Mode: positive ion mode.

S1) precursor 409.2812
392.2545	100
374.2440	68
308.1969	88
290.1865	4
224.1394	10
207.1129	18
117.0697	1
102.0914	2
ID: Ion formula probably C21H37N4O4+. (p = 0.89). Retention 5.1 min.
Possible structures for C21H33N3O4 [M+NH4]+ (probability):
  CC(C)(C)C(=O)Nc1cc(NC(=O)C(C)(C)C)c(O)c(NC(=O)C(C)(C)C)c1 (in silico): 0.17
  not listed: 0.83
Annotated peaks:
  207.1129 = C11H15N2O2+
  224.1394 = C11H18N3O2+
  308.1969 = C16H26N3O3+
  374.2440 = C21H32N3O3+ (H2O + NH3 lost)
  392.2545 = C21H34N3O4+ (NH3 lost)

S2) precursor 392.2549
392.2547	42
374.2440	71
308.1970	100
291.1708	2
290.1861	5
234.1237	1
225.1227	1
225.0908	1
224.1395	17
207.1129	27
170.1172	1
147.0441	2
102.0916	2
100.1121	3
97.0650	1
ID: Ion formula probably C21H34N3O4+. (p = 0.75). Retention 5.1 min.
Annotated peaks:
  207.1129 = C11H15N2O2+
  224.1395 = C11H18N3O2+
  290.1861 = C16H24N3O2+
  308.1970 = C16H26N3O3+ (C5H8O lost)
  374.2440 = C21H32N3O3+ (H2O lost)
  392.2547 = C21H34N3O4+ (precursor)

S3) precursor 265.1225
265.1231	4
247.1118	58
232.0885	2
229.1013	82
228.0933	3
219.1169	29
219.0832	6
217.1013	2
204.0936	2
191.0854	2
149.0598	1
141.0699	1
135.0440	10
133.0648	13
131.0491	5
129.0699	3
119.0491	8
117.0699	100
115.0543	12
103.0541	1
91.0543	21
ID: Composition C18H17O2+; not identified further. (p = 1.00). Retention 5.1 min.
Annotated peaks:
  91.0543 = C7H7+
  115.0543 = C9H7+
  117.0699 = C9H9+
  119.0491 = C8H7O+
  131.0491 = C9H7O+
  133.0648 = C9H9O+
  135.0440 = C8H7O2+
  219.1169 = C17H15+ (CH2O2 lost)
  229.1013 = C18H13+ (2 H2O lost)
  247.1118 = C18H15O+ (H2O lost)
  265.1231 = C18H17O2+ (precursor)

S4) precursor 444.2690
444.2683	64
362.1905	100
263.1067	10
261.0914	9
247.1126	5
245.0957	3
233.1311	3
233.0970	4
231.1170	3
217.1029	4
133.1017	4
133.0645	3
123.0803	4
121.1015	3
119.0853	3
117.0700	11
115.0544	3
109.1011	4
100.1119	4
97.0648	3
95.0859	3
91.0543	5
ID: No confident match or formula. Retention 5.1 min.

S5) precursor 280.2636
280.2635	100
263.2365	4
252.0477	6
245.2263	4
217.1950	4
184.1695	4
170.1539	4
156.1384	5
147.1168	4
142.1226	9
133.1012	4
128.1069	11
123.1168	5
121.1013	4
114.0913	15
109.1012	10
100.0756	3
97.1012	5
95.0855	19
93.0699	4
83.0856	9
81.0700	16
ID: Composition C18H34NO+; not identified further. (p = 0.99). Retention 5.1 min.
Annotated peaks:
  81.0700 = C6H9+
  83.0856 = C6H11+
  93.0699 = C7H9+
  95.0855 = C7H11+
  97.1012 = C7H13+
  100.0756 = C5H10NO+
  109.1012 = C8H13+
  114.0913 = C6H12NO+
  121.1013 = C9H13+
  123.1168 = C9H15+
  128.1069 = C7H14NO+
  133.1012 = C10H13+
  142.1226 = C8H16NO+
  147.1168 = C11H15+
  156.1384 = C9H18NO+
  170.1539 = C10H20NO+
  184.1695 = C11H22NO+ (C7H12 lost)
  217.1950 = C16H25+ (C2H9NO lost)
  245.2263 = C18H29+ (H2O + NH3 lost)
  263.2365 = C18H31O+ (NH3 lost)
  280.2635 = C18H34NO+ (precursor)

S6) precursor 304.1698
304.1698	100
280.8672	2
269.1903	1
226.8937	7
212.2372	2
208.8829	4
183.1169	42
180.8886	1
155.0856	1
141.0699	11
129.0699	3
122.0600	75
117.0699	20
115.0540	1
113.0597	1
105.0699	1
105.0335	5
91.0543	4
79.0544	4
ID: Ion C21H22NO+, likely [M+H]+ of C21H21NO; structure open. (p = 0.78). Retention 5.1 min.
Annotated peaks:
  79.0544 = C6H7+
  91.0543 = C7H7+
  105.0335 = C7H5O+
  117.0699 = C9H9+
  122.0600 = C7H8NO+
  141.0699 = C11H9+
  183.1169 = C14H15+
  304.1698 = C21H22NO+ (precursor)

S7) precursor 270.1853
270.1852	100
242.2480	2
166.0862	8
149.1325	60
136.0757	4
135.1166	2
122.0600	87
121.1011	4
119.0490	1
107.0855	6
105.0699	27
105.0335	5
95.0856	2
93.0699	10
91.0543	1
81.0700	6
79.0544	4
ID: Ion C18H24NO+, likely [M+H]+ of C18H23NO; structure open. (p = 0.99). Retention 5.1 min.
Annotated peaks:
  79.0544 = C6H7+
  81.0700 = C6H9+
  93.0699 = C7H9+
  105.0335 = C7H5O+
  105.0699 = C8H9+
  107.0855 = C8H11+
  121.1011 = C9H13+
  122.0600 = C7H8NO+
  136.0757 = C8H10NO+
  149.1325 = C11H17+
  270.1852 = C18H24NO+ (precursor)

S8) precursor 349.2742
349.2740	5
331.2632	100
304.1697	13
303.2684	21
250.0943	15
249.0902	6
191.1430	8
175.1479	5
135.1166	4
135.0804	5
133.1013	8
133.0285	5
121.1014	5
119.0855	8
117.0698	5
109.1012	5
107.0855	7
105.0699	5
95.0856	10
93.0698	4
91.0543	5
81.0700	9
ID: Composition C22H37O3+; not identified further. (p = 1.00). Retention 5.1 min.
Possible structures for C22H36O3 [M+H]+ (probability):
  CC=Cc1oc(CCCCCCCCCCCCC(=O)O)c(C)c1C (in silico): 0.06
  CCCC=Cc1oc(CCCCCCCCCCC(=O)O)c(C)c1C: 0.06
  not listed: 0.88
Annotated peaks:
  81.0700 = C6H9+
  91.0543 = C7H7+
  93.0698 = C7H9+
  95.0856 = C7H11+
  105.0699 = C8H9+
  107.0855 = C8H11+
  109.1012 = C8H13+
  117.0698 = C9H9+
  119.0855 = C9H11+
  121.1014 = C9H13+
  133.0285 = C8H5O2+
  133.1013 = C10H13+
  135.0804 = C9H11O+
  135.1166 = C10H15+
  175.1479 = C13H19+
  191.1430 = C13H19O+
  303.2684 = C21H35O+ (CH2O2 lost)
  331.2632 = C22H35O2+ (H2O lost)
  349.2740 = C22H37O3+ (precursor)

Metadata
Organism: Marinobacter
Acquired on: Q Exactive
Preparation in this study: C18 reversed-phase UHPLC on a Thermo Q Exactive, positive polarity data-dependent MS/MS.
Treatment: iron 3 mM
Title: Bacterial inhibitory zone exp 20190118
